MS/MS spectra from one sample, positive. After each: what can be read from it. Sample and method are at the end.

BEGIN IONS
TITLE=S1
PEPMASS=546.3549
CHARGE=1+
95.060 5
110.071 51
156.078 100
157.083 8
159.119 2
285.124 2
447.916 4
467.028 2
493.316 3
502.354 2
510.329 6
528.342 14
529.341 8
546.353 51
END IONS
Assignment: Putatively His-bMCA (C30H47N3O6, [M+H]+): C1CC2C(C(O)C(O)C3CC(O)CCC32C)C2CCC(C(C)CCC(=O)NC(Cc3c[nH]cn3)C(=O)O)C12C. Elutes at 2.8 min.
Peaks:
m/z 110.071 C5H8N3+ histidine immonium
m/z 156.078 C6H10N3O2+
m/z 546.353 C30H48N3O6+ precursor

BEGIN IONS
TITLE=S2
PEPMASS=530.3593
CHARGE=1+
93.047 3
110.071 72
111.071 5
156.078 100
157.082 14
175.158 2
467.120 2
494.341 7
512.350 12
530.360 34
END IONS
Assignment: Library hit: His-CDCA; C30H47N3O5; [M+H]+; CC(CCC(=O)NC(Cc1c[nH]cn1)C(=O)O)C1CCC2C3C(O)CC4CC(O)CCC4(C)C3CCC12C. Regioisomers cannot be ruled out by MS2. Elutes at 3.5 min.
Peaks:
m/z 110.071 C5H8N3+
m/z 156.078 C6H10N3O2+
m/z 494.341 C30H44N3O3+ (loss of 2 H2O)
m/z 512.350 C30H46N3O4+ (loss of H2O)

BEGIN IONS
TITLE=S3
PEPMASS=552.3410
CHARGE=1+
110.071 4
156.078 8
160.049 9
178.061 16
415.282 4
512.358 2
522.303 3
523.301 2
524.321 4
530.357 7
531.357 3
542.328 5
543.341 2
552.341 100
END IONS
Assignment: [M+Na]+ of C30H47N3O5: His-CDCA, CC(CCC(=O)NC(Cc1cnc[nH]1)C(=O)O)C1CCC2C3C(O)CC4CC(O)CCC4(C)C3CCC12C, or an isomer much like it. Likely class: Steroids and steroid derivatives. Estimated probability 0.90. Elutes at 3.7 min.
Peaks:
m/z 110.071 C5H8N3+
m/z 160.049 C6H7N3NaO+
m/z 178.061 C8H8N3O2+
m/z 552.341 C30H47N3NaO5+ precursor

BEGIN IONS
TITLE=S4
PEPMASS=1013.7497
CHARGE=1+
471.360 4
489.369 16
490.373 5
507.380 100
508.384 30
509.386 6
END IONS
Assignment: Best ion formula, uncertain: C58H101N4O10+. This ion alone may not settle the call. Estimated probability 0.68. Elutes at 3.8 min.
Peaks:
m/z 489.369 C29H49N2O4+
m/z 507.380 C29H51N2O5+

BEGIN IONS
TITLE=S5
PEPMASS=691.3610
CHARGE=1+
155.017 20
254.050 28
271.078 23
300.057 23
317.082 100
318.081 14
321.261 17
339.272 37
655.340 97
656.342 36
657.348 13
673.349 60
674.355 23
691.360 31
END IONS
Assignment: Level 4: C38H45F3N6O3 | [M+H]+. Elutes at 3.9 min.
Peaks:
m/z 155.017 C5HF2N4+
m/z 317.082 C13H10FN6O3+
m/z 655.340 C38H42F3N6O+ (loss of 2 H2O)
m/z 673.349 C38H44F3N6O2+ (loss of H2O)
m/z 691.360 C38H46F3N6O3+ precursor

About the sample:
Acquired on: maXis
Study design: Synthetic mixtures of conjugated bile acids were made by coupling bile acids with amino acids and analysed by LC-MS/MS to build reference spectra. These standards support reverse metabolomics searches of public data. There are no biological groups to compare.
Method: maXis Q-ToF LC-MS/MS
Run type: standard
Material: synthetic conjugated bile acid mixture (bile acids CA, CDCA, DCA, HDCA, UDCA, muricholic acids with amino acids)
Project: Synthetic Conjugated Bile Acid Mixtures qtof
MassIVE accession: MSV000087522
